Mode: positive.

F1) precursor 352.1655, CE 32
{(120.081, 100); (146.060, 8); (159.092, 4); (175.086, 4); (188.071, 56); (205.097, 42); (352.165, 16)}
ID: C20H21N3O3, seen as [M+H]+. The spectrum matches H-phe-trp-oh, NC(Cc1ccccc1)C(=O)NC(Cc1c[nH]c2ccccc12)C(=O)O (MSI level 2). tR 443 s.
Fragment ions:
352.165 C20H22N3O3+ precursor
205.097 C11H13N2O2+ from *NC(Cc1c[nH]c2ccccc12)C(=O)O
188.071 C11H10NO2+ from *C(Cc1c[nH]c2ccccc12)C(=O)O
175.086 C10H11N2O+
159.092 C10H11N2+ tryptophan immonium
146.060 C9H8NO+
120.081 C8H10N+ phenylalanine immonium

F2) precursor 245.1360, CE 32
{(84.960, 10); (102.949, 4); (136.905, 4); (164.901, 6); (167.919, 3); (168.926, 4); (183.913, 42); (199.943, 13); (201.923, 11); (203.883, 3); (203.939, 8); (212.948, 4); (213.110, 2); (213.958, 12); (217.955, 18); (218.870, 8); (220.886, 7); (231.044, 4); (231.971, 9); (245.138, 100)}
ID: Unknown. tR 431 s.

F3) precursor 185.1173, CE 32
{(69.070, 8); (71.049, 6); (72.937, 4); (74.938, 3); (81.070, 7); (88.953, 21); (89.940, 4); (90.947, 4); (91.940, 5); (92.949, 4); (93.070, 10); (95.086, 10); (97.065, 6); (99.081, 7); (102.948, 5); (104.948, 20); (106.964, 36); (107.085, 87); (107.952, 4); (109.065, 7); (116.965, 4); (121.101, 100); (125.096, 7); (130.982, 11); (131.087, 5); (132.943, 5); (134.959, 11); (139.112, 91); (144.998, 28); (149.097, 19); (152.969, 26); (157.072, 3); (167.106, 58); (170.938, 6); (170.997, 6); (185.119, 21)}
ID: Ion C10H17O3+, likely [M+H]+ of C10H16O3; structure open. tR 488 s.
Fragment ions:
185.119 C10H17O3+ precursor
167.106 C10H15O2+ (H2O lost)
149.097 C10H13O+ (2 H2O lost)
139.112 C9H15O+ (CH2O2 lost)
125.096 C8H13O+ (C2H4O2 lost)
121.101 C9H13+ (CH2O2 + H2O lost)
109.065 C7H9O+ (C3H8O2 lost)
107.085 C8H11+ (C2H6O3 lost)
99.081 C6H11O+ (C4H6O2 lost)
97.065 C6H9O+ (C4H8O2 lost)
95.086 C7H11+ (C3H6O3 lost)
93.070 C7H9+ (C3H8O3 lost)
81.070 C6H9+
71.049 C4H7O+
69.070 C5H9+

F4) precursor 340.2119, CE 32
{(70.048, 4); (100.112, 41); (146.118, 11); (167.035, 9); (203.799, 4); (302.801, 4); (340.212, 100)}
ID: Composition C18H30NO5+; not identified further. tR 450 s.
Fragment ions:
340.212 C18H30NO5+ precursor
167.035 C8H7O4+
146.118 C7H16NO2+
100.112 C6H14N+

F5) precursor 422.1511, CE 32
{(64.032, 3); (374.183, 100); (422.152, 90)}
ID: Quetiapine Sulfoxide, [O-][S+]1c2ccccc2N=C(N2CCN(CCOCCO)CC2)c2ccccc21; C21H25N3O3S, [M+Na]+. No standard was run. Likely class: Benzothiazepines. Another ion of the same compound would help confirm this. tR 450 s.
Fragment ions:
422.152 C21H25N3NaO3S+ precursor
374.183 C21H25N3NaO2+ (OS lost)

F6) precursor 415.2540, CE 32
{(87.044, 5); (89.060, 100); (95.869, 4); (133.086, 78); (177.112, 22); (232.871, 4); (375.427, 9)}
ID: Nonaethylene glycol, OCCOCCOCCOCCOCCOCCOCCOCCOCCO; C18H38O10, [M+H]+. No standard was run. Likely class: Organooxygen compounds. tR 445 s.
Candidates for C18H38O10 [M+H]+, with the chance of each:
Nonaethylene glycol, OCCOCCOCCOCCOCCOCCOCCOCCOCCO (92%)
something else (8%)
Fragment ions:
177.112 C8H17O4+ from *CCOCCOCCOCCO
133.086 C6H13O3+ from *CCOCCOCCO
89.060 C4H9O2+ from *CCOCCO
87.044 C4H7O2+

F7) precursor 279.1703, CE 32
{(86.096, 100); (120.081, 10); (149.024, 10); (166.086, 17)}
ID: [M+H]+ of H-Leu-Phe-OH (C15H22N2O3); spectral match. CC(C)CC(N)C(=O)NC(Cc1ccccc1)C(=O)O A positional isomer or stereoisomer could give the same spectrum. Belongs to Organic acids and derivatives / Carboxylic acids and derivatives. tR 434 s.
Fragment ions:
166.086 C9H12NO2+
149.024 C8H5O3+
120.081 C8H10N+
86.096 C5H12N+

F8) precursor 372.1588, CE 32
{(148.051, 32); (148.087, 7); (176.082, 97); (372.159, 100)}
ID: Trazodone, O=c1n(CCCN2CCN(c3cccc(Cl)c3)CC2)nc2ccccn12; C19H22ClN5O, [M+H]+. No standard was run. tR 475 s.
Candidates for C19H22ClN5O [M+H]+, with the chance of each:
Trazodone, O=c1n(CCCN2CCN(c3cccc(Cl)c3)CC2)nc2ccccn12 (100%)
something else (0%)
Fragment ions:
372.159 C19H23ClN5O+ precursor
176.082 C9H10N3O+ from *CCCn1nc2ccccn2c1=O
148.087 C8H10N3+
148.051 C7H6N3O+ from *Cn1nc2ccccn2c1=O

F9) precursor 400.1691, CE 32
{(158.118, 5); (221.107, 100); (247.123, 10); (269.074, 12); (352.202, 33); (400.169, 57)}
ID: Putatively Quetiapine Sulfoxide (C21H25N3O3S, [M+H]+): C1CN(CCOCCO)CCN1C1=Nc2ccccc2[S+]([O-])c2ccccc21. tR 449 s.
Fragment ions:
400.169 C21H26N3O3S+ precursor
352.202 C21H26N3O2+ (OS lost)
269.074 C15H13N2OS+
247.123 C17H15N2+
221.107 C15H13N2+
158.118 C8H16NO2+

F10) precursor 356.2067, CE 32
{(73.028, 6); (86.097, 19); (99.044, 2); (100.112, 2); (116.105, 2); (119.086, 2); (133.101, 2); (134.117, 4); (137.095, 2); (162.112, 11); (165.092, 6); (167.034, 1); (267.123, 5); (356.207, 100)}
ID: Level 4: C18H30NO6+. tR 468 s.
Fragment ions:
356.207 C18H30NO6+ precursor
267.123 C14H19O5+ (C4H11NO lost)
167.034 C8H7O4+
165.092 C10H13O2+
162.112 C7H16NO3+
137.095 C9H13O+
134.117 C6H16NO2+
133.101 C10H13+
119.086 C9H11+
100.112 C6H14N+
99.044 C5H7O2+
86.097 C5H12N+
73.028 C3H5O2+

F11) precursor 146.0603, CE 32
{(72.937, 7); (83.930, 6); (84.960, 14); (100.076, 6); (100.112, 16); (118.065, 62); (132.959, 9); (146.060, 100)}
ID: Composition C9H8NO+; not identified further. tR 475 s.
Fragment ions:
146.060 C9H8NO+ precursor
118.065 C8H8N+ (CO lost)

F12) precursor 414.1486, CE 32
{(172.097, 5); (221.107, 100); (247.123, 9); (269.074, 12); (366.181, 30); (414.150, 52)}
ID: Ion C21H24N3O4S+, likely [M+H]+ of C21H23N3O4S; structure open. Likely class: Benzothiazepines. tR 477 s.
Candidates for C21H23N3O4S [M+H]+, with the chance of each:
O=C(O)COCCN1CCN(C2=Nc3ccccc3S(=O)c3ccccc32)CC1 (in silico) (20%)
something else (80%)
Fragment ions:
414.150 C21H24N3O4S+ precursor
366.181 C21H24N3O3+ (OS lost)
269.074 C15H13N2OS+
247.123 C17H15N2+
221.107 C15H13N2+
172.097 C8H14NO3+

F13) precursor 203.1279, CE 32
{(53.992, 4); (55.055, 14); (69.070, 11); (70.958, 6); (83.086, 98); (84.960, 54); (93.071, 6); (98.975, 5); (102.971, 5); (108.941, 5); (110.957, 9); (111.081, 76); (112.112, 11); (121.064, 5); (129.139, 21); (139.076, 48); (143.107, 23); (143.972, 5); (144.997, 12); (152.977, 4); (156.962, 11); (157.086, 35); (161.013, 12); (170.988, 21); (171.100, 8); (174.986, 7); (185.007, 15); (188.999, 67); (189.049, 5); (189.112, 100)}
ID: Ion C10H19O4+, likely [M+H]+ of C10H18O4; structure open. tR 461 s.
Fragment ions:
189.112 C9H17O4+ (CH2 lost)
157.086 C8H13O3+ (C2H6O lost)
143.107 C8H15O2+ (C2H4O2 lost)
139.076 C8H11O2+ (C2H8O2 lost)
121.064 C8H9O+ (C2H10O3 lost)
111.081 C7H11O+ (C3H8O3 lost)
83.086 C6H11+
69.070 C5H9+
55.055 C4H7+

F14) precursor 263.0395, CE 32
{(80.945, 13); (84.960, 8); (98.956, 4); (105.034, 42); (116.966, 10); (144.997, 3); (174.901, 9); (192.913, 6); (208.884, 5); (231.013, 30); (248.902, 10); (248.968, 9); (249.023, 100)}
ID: No annotation. tR 479 s.

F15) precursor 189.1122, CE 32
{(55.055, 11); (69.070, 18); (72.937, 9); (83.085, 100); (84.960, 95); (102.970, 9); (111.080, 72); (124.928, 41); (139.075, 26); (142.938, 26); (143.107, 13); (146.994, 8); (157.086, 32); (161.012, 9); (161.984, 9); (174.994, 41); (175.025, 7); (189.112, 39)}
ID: Composition C9H17O4+; not identified further. Possibly formed in the source. tR 461 s.
Fragment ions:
189.112 C9H17O4+ precursor
157.086 C8H13O3+ (CH4O lost)
143.107 C8H15O2+ (CH2O2 lost)
139.075 C8H11O2+ (CH6O2 lost)
111.080 C7H11O+ (C2H6O3 lost)
83.085 C6H11+
69.070 C5H9+
55.055 C4H7+

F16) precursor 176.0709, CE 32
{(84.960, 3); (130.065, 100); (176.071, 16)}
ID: Ion C10H10NO2+, likely [M+H]+ of C10H9NO2; structure open. Likely class: Indoles and derivatives. tR 471 s.
Candidates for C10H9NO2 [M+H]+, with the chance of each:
Indole-3-acetic acid, O=C(O)Cc1c[nH]c2ccccc12 (37%)
something else (63%)
Fragment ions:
176.071 C10H10NO2+ precursor
130.065 C9H8N+ (CH2O2 lost)

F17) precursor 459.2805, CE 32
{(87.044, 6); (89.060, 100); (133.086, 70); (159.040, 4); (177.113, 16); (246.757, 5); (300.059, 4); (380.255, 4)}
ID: decaethylene glycol, OCCOCCOCCOCCOCCOCCOCCOCCOCCOCCO; C20H42O11, [M+H]+. No standard was run. Likely class: Organooxygen compounds. tR 468 s.
Candidates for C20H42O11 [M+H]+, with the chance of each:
decaethylene glycol, OCCOCCOCCOCCOCCOCCOCCOCCOCCOCCO (91%)
something else (9%)
Fragment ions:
177.113 C8H17O4+ from *CCOCCOCCOCCO
133.086 C6H13O3+ from *CCOCCOCCO
89.060 C4H9O2+ from *CCOCCO
87.044 C4H7O2+

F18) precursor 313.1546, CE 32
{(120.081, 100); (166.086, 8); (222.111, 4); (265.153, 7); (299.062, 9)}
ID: [M+H]+ of C18H20N2O3: Phe-Phe, NC(Cc1ccccc1)C(=O)NC(Cc1ccccc1)C(=O)O, or an isomer much like it. Likely class: Carboxylic acids and derivatives. tR 448 s.
Candidates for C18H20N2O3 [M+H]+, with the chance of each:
Phe-Phe, NC(Cc1ccccc1)C(=O)NC(Cc1ccccc1)C(=O)O (94%)
something else (6%)
Fragment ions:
166.086 C9H12NO2+
120.081 C8H10N+

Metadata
Organism: Homo sapiens
Acquired on: Thermo Q Exactive HF-X Orbitrap
Run type: standard
Material: NIST SRM 1950 blood plasma
Sample: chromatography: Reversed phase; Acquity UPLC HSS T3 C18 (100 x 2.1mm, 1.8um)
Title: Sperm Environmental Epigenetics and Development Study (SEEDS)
